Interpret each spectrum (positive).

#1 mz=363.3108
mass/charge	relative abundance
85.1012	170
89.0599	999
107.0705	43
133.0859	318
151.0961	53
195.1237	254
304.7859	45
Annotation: Composition C20H43O5+; not identified further. Retention 6.3 min.
Assigned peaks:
m/z 85.1012 C6H13+
m/z 107.0705 C4H11O3+
m/z 151.0961 C6H15O4+
m/z 195.1237 C8H19O5+

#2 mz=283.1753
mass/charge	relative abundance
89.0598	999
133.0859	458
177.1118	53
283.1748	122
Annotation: Composition C12H27O7+; not identified further. Retention 2.4 min.
Assigned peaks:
m/z 89.0598 C4H9O2+
m/z 133.0859 C6H13O3+
m/z 177.1118 C8H17O4+
m/z 283.1748 C12H27O7+ precursor

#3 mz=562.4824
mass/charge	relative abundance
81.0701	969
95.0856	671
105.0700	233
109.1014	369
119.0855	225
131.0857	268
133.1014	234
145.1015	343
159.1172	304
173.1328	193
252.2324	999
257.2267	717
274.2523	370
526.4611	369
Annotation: Composition C35H64NO4+; not identified further. Retention 6.0 min.
Assigned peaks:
m/z 81.0701 C6H9+
m/z 95.0856 C7H11+
m/z 105.0700 C8H9+
m/z 109.1014 C8H13+
m/z 119.0855 C9H11+
m/z 131.0857 C10H11+
m/z 133.1014 C10H13+
m/z 145.1015 C11H13+
m/z 159.1172 C12H15+
m/z 173.1328 C13H17+
m/z 252.2324 C16H30NO+
m/z 257.2267 C19H29+
m/z 274.2523 C19H32N+
m/z 526.4611 C35H60NO2+ loss of 2 H2O

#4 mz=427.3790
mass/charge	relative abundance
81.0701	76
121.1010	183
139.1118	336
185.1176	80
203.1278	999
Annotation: C26H51O4+; most likely C26H50O4 as [M+H]+. No structure assigned. Likely class: Fatty Acyls. Retention 6.2 min.
Possible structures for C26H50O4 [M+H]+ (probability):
bis (2ethylhexyl) sebacate, CCCCC(CC)COC(=O)CCCCCCCCC(=O)OCC(CC)CCCC 0.23
Dioctyl sebacate, CCCCCCCCOC(=O)CCCCCCCCC(=O)OCCCCCCCC 0.09
10-O-(2-ethylhexyl) 1-O-octyl decanedioate, CCCCCCCCOC(=O)CCCCCCCCC(=O)OCC(CC)CCCC 0.05
bis(6-methylheptyl) decanedioate, CC(C)CCCCCOC(=O)CCCCCCCCC(=O)OCCCCCC(C)C 0.04
none of these 0.59
Assigned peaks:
m/z 81.0701 C6H9+
m/z 121.1010 C9H13+
m/z 139.1118 C9H15O+
m/z 185.1176 C10H17O3+
m/z 203.1278 C10H19O4+

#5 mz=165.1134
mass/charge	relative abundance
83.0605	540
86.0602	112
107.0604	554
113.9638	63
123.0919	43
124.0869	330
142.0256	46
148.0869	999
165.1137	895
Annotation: Composition C8H13N4+; not identified further. Retention 8.1 min.
Assigned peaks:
m/z 83.0605 C4H7N2+ loss of C4H6N2
m/z 107.0604 C6H7N2+ loss of C2H6N2
m/z 123.0919 C7H11N2+ loss of CH2N2
m/z 124.0869 C6H10N3+ loss of C2H3N
m/z 148.0869 C8H10N3+ loss of NH3
m/z 165.1137 C8H13N4+ precursor

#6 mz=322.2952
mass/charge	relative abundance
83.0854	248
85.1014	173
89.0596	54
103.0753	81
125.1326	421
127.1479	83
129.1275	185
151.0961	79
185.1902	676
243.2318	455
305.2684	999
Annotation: C17H40NO4+; most likely C17H36O4 as [M+NH4]+. No structure assigned. Retention 6.0 min.
Assigned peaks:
m/z 83.0854 C6H11+
m/z 85.1014 C6H13+
m/z 103.0753 C5H11O2+
m/z 125.1326 C9H17+
m/z 127.1479 C9H19+
m/z 129.1275 C8H17O+
m/z 151.0961 C6H15O4+
m/z 243.2318 C15H31O2+ loss of C2H9NO2
m/z 305.2684 C17H37O4+ loss of NH3

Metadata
Mass spectrometer: Q Exactive
This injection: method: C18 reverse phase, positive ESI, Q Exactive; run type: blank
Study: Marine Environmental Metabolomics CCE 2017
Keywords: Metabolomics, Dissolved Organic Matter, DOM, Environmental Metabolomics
